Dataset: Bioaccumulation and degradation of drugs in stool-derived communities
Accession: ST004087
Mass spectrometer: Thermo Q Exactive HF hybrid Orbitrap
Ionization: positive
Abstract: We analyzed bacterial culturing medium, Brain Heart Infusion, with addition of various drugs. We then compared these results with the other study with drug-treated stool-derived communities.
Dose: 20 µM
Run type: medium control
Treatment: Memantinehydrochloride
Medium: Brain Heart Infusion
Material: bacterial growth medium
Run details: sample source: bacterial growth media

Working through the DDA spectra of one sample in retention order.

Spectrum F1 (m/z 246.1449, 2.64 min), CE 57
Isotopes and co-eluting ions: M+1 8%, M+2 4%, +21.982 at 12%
[72.0813, 999] [C4H10N+]
[86.0968, 526] [C5H12N+]
[143.1180, 409] [C7H15N2O+]
[171.1128, 301] [C8H15N2O2+ (loss of C2H5NO2)]
[55.0548, 164] [C4H7+]
[70.0656, 90] [C4H8N+]
[157.0973, 78] [C7H13N2O2+ (loss of C3H7NO2)]
[133.0610, 77] [C4H9N2O3+]
[147.0765, 62] [C5H11N2O3+ (loss of C5H9NO)]
[203.1509, 62]
[175.1079, 50] [C7H15N2O3+ (loss of C3H5NO)]
[69.0704, 50] [C5H9+]
[84.0448, 34]
[57.0578, 31]
[229.1198, 30]
Best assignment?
Ion C10H20N3O4+, likely [M+H]+ of C10H19N3O4; structure open. Estimated probability 1.00.

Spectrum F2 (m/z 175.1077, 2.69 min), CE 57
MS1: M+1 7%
[112.0760, 999] [C6H10NO+ (loss of CH5NO2)]
[84.0813, 329] [C5H10N+ (loss of C2H5NO3)]
[56.0501, 117]
[70.0657, 114] [C4H8N+]
[175.1077, 94] [precursor]
[72.0813, 67] [C4H10N+]
[158.0813, 38] [C7H12NO3+ (loss of NH3)]
[129.1024, 38] [C6H13N2O+ (loss of CH2O2)]
Identity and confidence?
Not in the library, but it fragments like Lys-C4:0 (CCCC(=O)NC(CCCCN)C(=O)O) offset by -42.0470 = -C3H6. Formula C7H14N2O3, [M+H]+. The formula is firmer than the structure.

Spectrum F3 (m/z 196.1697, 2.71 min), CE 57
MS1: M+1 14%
[196.1697, 999] [precursor]
[67.0548, 57] [C5H7+]
[81.0703, 54] [C6H9+]
[55.0548, 51] [C4H7+]
[95.0859, 45] [C7H11+]
[84.0449, 38] [C4H6NO+]
[69.0704, 22] [C5H9+]
[79.0548, 21] [C6H7+]
[70.0656, 17] [C4H8N+]
[91.0545, 13] [C7H7+]
[83.0860, 12] [C6H11+]
[93.0703, 12] [C7H9+]
[84.0813, 12] [C5H10N+]
[56.0500, 10] [C3H6N+]
[119.0855, 8] [C9H11+ (loss of C3H11NO)]
[53.0392, 8] [C4H5+]
[55.0182, 7] [C3H3O+]
[105.0699, 7] [C8H9+ (loss of C4H13NO)]
Identity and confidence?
Ion C12H22NO+, likely [M+H]+ of C12H21NO; structure open. Estimated probability 0.75.
Structure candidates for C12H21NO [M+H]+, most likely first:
- 5-[(E)-oct-1-enyl]pyrrolidin-2-one, CCCCCCC=CC1CCC(=O)N1 16%
- other 84%
